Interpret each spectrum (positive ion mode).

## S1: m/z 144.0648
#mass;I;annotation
95.0673;0.04;
98.0590;1.00;C5H8NO+ (CH2O2 lost)
98.0848;0.04;
100.0678;0.03;
100.1175;0.03;
103.0528;0.21;
106.0644;0.04;
111.9674;0.03;
113.9627;0.07;
115.0540;0.12;
116.0653;0.03;
117.0575;0.20;
123.1008;0.05;
128.9361;0.04;
130.0359;0.03;
130.0626;0.03;
141.0548;0.04;
144.0632;0.11;precursor
ID: The ion is C6H10NO3+. Possibly formed in the source. (p = 0.97). Retention 113 s.

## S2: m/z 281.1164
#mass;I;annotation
105.0330;0.06;C7H5O+ (C11H12O2 lost)
115.0531;0.07;C9H7+ (C9H10O3 lost)
120.0806;0.04;
128.0612;0.04;
142.0402;0.04;
160.0792;0.05;
190.0780;0.06;
191.0857;0.69;C15H11+ (C3H6O3 lost)
192.0931;0.97;
193.0965;0.19;
202.0777;0.24;
203.0855;0.31;C16H11+ (C2H6O3 lost)
204.0923;0.14;
205.1011;0.13;C16H13+ (C2H4O3 lost)
219.0801;0.11;C16H11O+ (C2H6O2 lost)
220.0883;1.00;
221.0926;0.17;
235.1117;0.08;C17H15O+ (CH2O2 lost)
ID: [M+H]+, C18H16O3, COC1=C(c2ccccc2)C(Cc2ccccc2)OC1=O, xenofuranone [level 2]. Retention 120 s.

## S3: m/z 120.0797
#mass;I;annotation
95.0482;0.11;
99.9481;0.05;
102.0452;0.22;
103.0535;1.00;C8H7+ (NH3 lost)
104.0542;0.10;
105.0433;0.21;
105.9412;0.04;
115.0524;0.08;
117.0583;0.06;
118.0636;0.10;
120.0805;0.17;precursor
ID: The ion is C8H10N+. Possibly formed in the source. (p = 0.92). Retention 276 s.

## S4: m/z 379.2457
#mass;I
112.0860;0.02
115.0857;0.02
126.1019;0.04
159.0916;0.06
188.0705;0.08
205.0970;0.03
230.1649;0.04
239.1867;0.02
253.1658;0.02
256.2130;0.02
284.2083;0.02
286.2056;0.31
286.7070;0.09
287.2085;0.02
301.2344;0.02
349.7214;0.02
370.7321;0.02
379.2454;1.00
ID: No annotation. Retention 278 s.

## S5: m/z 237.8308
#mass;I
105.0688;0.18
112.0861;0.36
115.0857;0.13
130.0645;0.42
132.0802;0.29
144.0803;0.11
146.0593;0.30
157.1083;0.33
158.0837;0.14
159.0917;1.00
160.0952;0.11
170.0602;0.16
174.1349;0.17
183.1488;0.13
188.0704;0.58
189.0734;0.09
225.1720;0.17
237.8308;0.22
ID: Not annotated. Retention 280 s.

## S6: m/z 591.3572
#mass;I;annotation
131.0703;0.05;C6H11O3+
133.0851;1.00;C6H13O3+
134.0886;0.04;
175.0954;0.03;
177.1124;0.28;C8H17O4+
178.1158;0.03;
183.1506;0.03;
219.1239;0.03;
221.1364;0.07;C10H21O5+
265.1643;0.05;C12H25O6+
287.1274;0.27;C17H19O4+
288.1333;0.03;
289.1277;0.03;
301.1559;0.03;
313.1193;0.03;
327.1343;0.07;
475.2216;0.03;
591.3583;0.04;precursor
ID: The ion is C26H55O14+. (p = 0.93). Retention 307 s.

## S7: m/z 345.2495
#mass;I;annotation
97.0743;0.06;C5H9N2+
112.0863;0.26;C5H10N3+
114.1003;0.12;C5H12N3+
115.0855;0.22;C5H11N2O+
116.0699;0.53;C5H10NO2+
117.0731;0.08;
130.0962;0.21;C5H12N3O+
153.1275;0.07;C10H17O+ (C6H16N4O3 lost)
158.0913;0.71;C6H12N3O2+ (C10H21NO2 lost)
175.1191;0.61;C6H15N4O2+ (C10H18O2 lost)
183.0591;0.06;
184.0701;0.06;C7H10N3O3+ (C9H23NO lost)
200.1035;0.05;
268.1890;0.14;C15H26NO3+ (CH7N3O lost)
286.1999;0.07;C15H28NO4+ (CH5N3 lost)
310.2115;0.23;C16H28N3O3+ (H2O + NH3 lost)
327.2368;0.05;C16H31N4O3+ (H2O lost)
345.2492;1.00;precursor
ID: C16H33N4O4+; most likely C16H32N4O4 as [M+H]+. No structure assigned. (p = 0.98). Retention 362 s.
Possible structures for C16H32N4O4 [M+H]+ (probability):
  CCCCCCCC(O)CC(=O)NC(CCCNC(=N)N)C(=O)O (in silico) 21%
  something else 79%

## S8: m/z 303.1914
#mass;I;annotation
95.0843;0.11;C7H11+
97.0636;0.19;C6H9O+
98.0226;0.08;C4H4NO2+
99.0066;0.10;C4H3O3+
107.0846;0.17;C8H11+ (C6H16N2O5 lost)
109.1002;0.07;C8H13+ (C6H14N2O5 lost)
111.0797;0.06;C7H11O+ (C7H16N2O4 lost)
111.1159;0.08;C8H15+ (C6H12N2O5 lost)
116.0334;0.31;C4H6NO3+ (C10H21NO2 lost)
133.0601;1.00;C4H9N2O3+ (C10H18O2 lost)
134.0632;0.05;
135.1163;0.37;C10H15+ (C4H12N2O5 lost)
136.1195;0.04;
153.1269;0.27;C10H17O+ (C4H10N2O4 lost)
154.1303;0.03;
170.1539;0.08;C10H20NO+ (C4H7NO4 lost)
240.1597;0.02;
268.1541;0.09;C14H22NO4+ (H2O + NH3 lost)
ID: C14H27N2O5+; most likely C14H26N2O5 as [M+H]+. No structure assigned. (p = 0.99). Retention 386 s.

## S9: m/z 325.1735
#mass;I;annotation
97.9899;0.14;
98.9829;0.91;
102.0538;1.00;C4H8NO2+
109.0359;0.06;C3H6N2NaO+
109.9905;0.08;
127.0173;0.13;
133.0606;0.07;
135.1161;0.06;C10H15+ (C4H11N2NaO5 lost)
155.0423;0.98;
169.0284;0.21;
171.0083;0.08;
187.0387;0.08;
197.0525;0.06;C6H10N2NaO4+ (C8H16O lost)
211.1304;0.06;
236.1628;0.06;
308.1463;0.38;C14H23NNaO5+ (NH3 lost)
309.1501;0.07;
325.1732;0.65;precursor
ID: C14H26N2NaO5+; most likely C14H26N2O5 as [M+Na]+. No structure assigned. (p = 0.93). Retention 387 s.
Possible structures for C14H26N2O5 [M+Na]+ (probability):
  3-hydroxydecanoyl asparagine, CCCCCCCC(O)CC(=O)NC(CC(N)=O)C(=O)O (in silico) 15%
  something else 85%

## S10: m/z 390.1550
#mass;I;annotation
103.0530;0.07;C8H7+
131.0487;0.10;C9H7O+
133.0639;0.12;C9H9O+
149.0220;0.11;C8H5O3+
157.0646;0.09;C11H9O+
159.0444;0.59;C10H7O2+
159.0918;0.08;
173.0596;0.11;C11H9O2+
177.0533;0.09;C10H9O3+
188.0705;0.11;C11H10NO2+
197.0948;0.11;C14H13O+ (C6H11NO6 lost)
215.1070;1.00;C14H15O2+ (C6H9NO5 lost)
216.1095;0.19;
226.1097;0.12;
232.1325;0.43;C14H18NO2+ (C6H6O5 lost)
233.1161;0.18;C14H17O3+ (C6H7NO4 lost)
233.1370;0.07;
384.6783;0.10;
ID: C20H24NO7+; most likely C20H23NO7 as [M+H]+. No structure assigned. (p = 0.91). Retention 391 s.
Possible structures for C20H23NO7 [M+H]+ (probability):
  AI-77-F, CC(C)CC(NC(=O)C(O)C1C=CC(=O)O1)C1Cc2cccc(O)c2C(=O)O1 51%
  something else 49%

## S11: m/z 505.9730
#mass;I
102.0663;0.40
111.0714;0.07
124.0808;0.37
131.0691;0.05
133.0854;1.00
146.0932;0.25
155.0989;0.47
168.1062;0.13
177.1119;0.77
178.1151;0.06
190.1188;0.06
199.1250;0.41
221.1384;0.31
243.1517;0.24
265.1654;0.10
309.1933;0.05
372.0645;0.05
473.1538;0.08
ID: No confident match or formula. Retention 394 s.

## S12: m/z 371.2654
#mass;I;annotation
95.0841;0.18;C7H11+
112.0859;0.22;C5H10N3+
113.0701;0.05;C5H9N2O+
114.1013;0.08;C5H12N3+
115.0855;0.19;C5H11N2O+
116.0698;0.41;C5H10NO2+
119.0843;0.04;C9H11+
130.0972;0.10;C5H12N3O+
158.0921;0.39;C6H12N3O2+
175.1187;0.40;C6H15N4O2+ (C12H20O2 lost)
179.1439;0.05;C12H19O+ (C6H16N4O3 lost)
184.0718;0.06;C7H10N3O3+ (C11H25NO lost)
217.1295;0.04;C8H17N4O3+ (C10H18O lost)
294.2077;0.09;C17H28NO3+ (CH7N3O lost)
312.2184;0.04;C17H30NO4+ (CH5N3 lost)
336.2278;0.15;C18H30N3O3+ (H2O + NH3 lost)
353.2558;0.04;C18H33N4O3+ (H2O lost)
371.2653;1.00;precursor
ID: C18H35N4O4+; most likely C18H34N4O4 as [M+H]+. No structure assigned. (p = 0.93). Retention 407 s.

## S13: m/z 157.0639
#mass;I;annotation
102.0452;0.07;
115.0535;0.06;C9H7+ (C2H2O lost)
126.0461;0.04;
127.0533;0.17;C10H7+ (CH2O lost)
128.0613;1.00;
129.0674;0.20;
145.0641;0.04;
155.0597;0.21;
157.0646;0.05;
ID: The ion is C11H9O+. (p = 1.00). Retention 445 s.

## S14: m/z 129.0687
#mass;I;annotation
95.0463;0.07;
97.0051;0.07;
101.0377;0.08;C8H5+ (C2H4 lost)
102.0452;0.75;
103.0522;0.25;C8H7+ (C2H2 lost)
103.0661;0.06;
104.0552;0.08;
105.0441;0.08;
105.0687;0.04;
109.0295;0.04;
115.0535;0.22;C9H7+ (CH2 lost)
116.0607;0.12;
126.0455;0.50;
127.0533;0.60;
129.0675;1.00;precursor
ID: The ion is C10H9+. (p = 1.00) Co-elutes with S13, which gives this ion as a fragment: possibly formed in the source. Retention 446 s.

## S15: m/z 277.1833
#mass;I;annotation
95.0843;0.74;C7H11+ (C7H18O3S lost)
97.0636;0.30;C6H9O+ (C8H20O2S lost)
97.1000;0.87;C7H13+ (C7H16O3S lost)
105.0689;0.11;C8H9+ (C6H20O3S lost)
107.0843;0.26;C8H11+ (C6H18O3S lost)
109.1002;0.25;C8H13+ (C6H16O3S lost)
111.0798;0.12;C7H11O+ (C7H18O2S lost)
111.1160;0.30;C8H15+ (C6H14O3S lost)
121.1002;0.28;C9H13+ (C5H16O3S lost)
135.1161;0.17;C10H15+ (C4H14O3S lost)
177.1633;0.12;C13H21+ (CH8O3S lost)
191.0857;0.18;
192.0935;0.29;
203.0858;0.09;
220.0880;0.32;
231.1778;0.44;C13H27OS+ (CH2O2 lost)
259.1724;1.00;C14H27O2S+ (H2O lost)
260.1762;0.15;
ID: C14H29O3S+; most likely C14H28O3S as [M+H]+. No structure assigned. (p = 0.99). Retention 457 s.

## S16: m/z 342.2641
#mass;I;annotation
95.0852;0.23;C7H11+
104.0330;0.46;C3H6NO3+
107.0844;0.12;C8H11+
113.0954;0.38;C7H13O+
121.0643;0.22;C8H9O+
121.1009;0.16;C9H13+
133.1002;0.25;C10H13+
152.0573;0.15;
161.0938;0.11;C11H13O+ (C8H23NO3 lost)
212.0709;0.37;
220.0895;0.15;
278.2486;0.93;C18H32NO+ (CH2O2 + H2O lost)
279.2523;0.16;
280.2643;0.19;C18H34NO+ (CH2O3 lost)
296.2591;1.00;C18H34NO2+ (CH2O2 lost)
297.2637;0.12;
324.2534;0.18;C19H34NO3+ (H2O lost)
342.2630;0.21;precursor
ID: The ion is C19H36NO4+. (p = 0.99). Retention 467 s.

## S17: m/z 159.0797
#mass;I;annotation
103.0531;0.07;C8H7+ (C3H4O lost)
105.0692;0.04;
115.0534;1.00;C9H7+ (C2H4O lost)
116.0602;0.33;
116.9760;0.03;
117.0691;0.27;C9H9+ (C2H2O lost)
127.0534;0.04;C10H7+ (CH4O lost)
128.0613;0.38;
129.0689;0.22;C10H9+ (CH2O lost)
131.0484;0.04;C9H7O+ (C2H4 lost)
131.0847;0.12;C10H11+ (CO lost)
132.0866;0.03;
141.0697;0.20;C11H9+ (H2O lost)
143.0848;0.04;
144.0564;0.33;
145.0606;0.06;
155.0593;0.07;
159.0799;0.07;precursor
ID: The ion is C11H11O+. (p = 1.00). Retention 470 s.

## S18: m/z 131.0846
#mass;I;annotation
95.0478;0.17;
96.0525;0.05;
97.0069;0.05;
102.0472;0.05;
103.0522;0.40;C8H7+ (C2H4 lost)
105.0309;0.13;
105.0445;0.08;
105.0715;0.07;
114.9689;0.06;
115.0528;1.00;C9H7+ (CH4 lost)
116.0602;0.48;
118.0489;0.09;
127.0532;0.23;
128.0616;0.28;
129.0428;0.06;
129.0681;0.31;
129.0978;0.10;
131.0826;0.48;
ID: The ion is C10H11+. (p = 1.00). Retention 471 s.

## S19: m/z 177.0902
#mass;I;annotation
95.0488;0.16;C6H7O+ (C5H6O lost)
103.0520;0.20;C8H7+ (C3H6O2 lost)
105.0438;0.18;
107.0485;0.10;C7H7O+ (C4H6O lost)
115.0533;1.00;C9H7+ (C2H6O2 lost)
116.0609;0.70;
117.0690;0.63;C9H9+ (C2H4O2 lost)
118.0725;0.09;
127.0570;0.08;
128.0620;0.32;
129.0695;0.26;C10H9+ (CH4O2 lost)
131.0483;0.39;C9H7O+ (C2H6O lost)
131.0854;0.77;C10H11+ (CH2O2 lost)
132.0884;0.09;
141.0694;0.14;C11H9+ (2 H2O lost)
144.0571;0.46;
157.0650;0.08;
159.0811;0.08;C11H11O+ (H2O lost)
ID: The ion is C11H13O2+. (p = 0.99). Retention 472 s.

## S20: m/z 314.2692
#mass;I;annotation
95.0845;0.25;C7H11+
97.0997;0.07;C7H13+
105.0687;0.08;C8H9+
107.0845;0.09;C8H11+
109.0998;0.13;C8H13+
113.0954;0.57;C7H13O+
121.1007;0.15;C9H13+ (C9H23NO3 lost)
133.1012;0.14;C10H13+ (C8H23NO3 lost)
266.2481;0.46;C17H32NO+ (CH4O2 lost)
267.2497;0.06;
268.2630;0.28;C17H34NO+ (CH2O2 lost)
278.2481;0.44;C18H32NO+ (2 H2O lost)
279.2506;0.10;
284.2588;0.54;C17H34NO2+ (CH2O lost)
285.2616;0.12;
296.2583;1.00;C18H34NO2+ (H2O lost)
297.2612;0.23;
314.2690;0.42;precursor
ID: The ion is C18H36NO3+. (p = 0.93). Retention 486 s.

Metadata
Sample origin: Photorhabdus or Xenorhabdus
Mass spectrometer: impact
Preparation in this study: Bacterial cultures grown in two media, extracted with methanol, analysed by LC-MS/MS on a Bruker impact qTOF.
Method: Bruker impact qTOF LC-MS/MS
Material: bacterial culture extract
Extract: methanol
Study: PhotoXeno Thai screen
Repository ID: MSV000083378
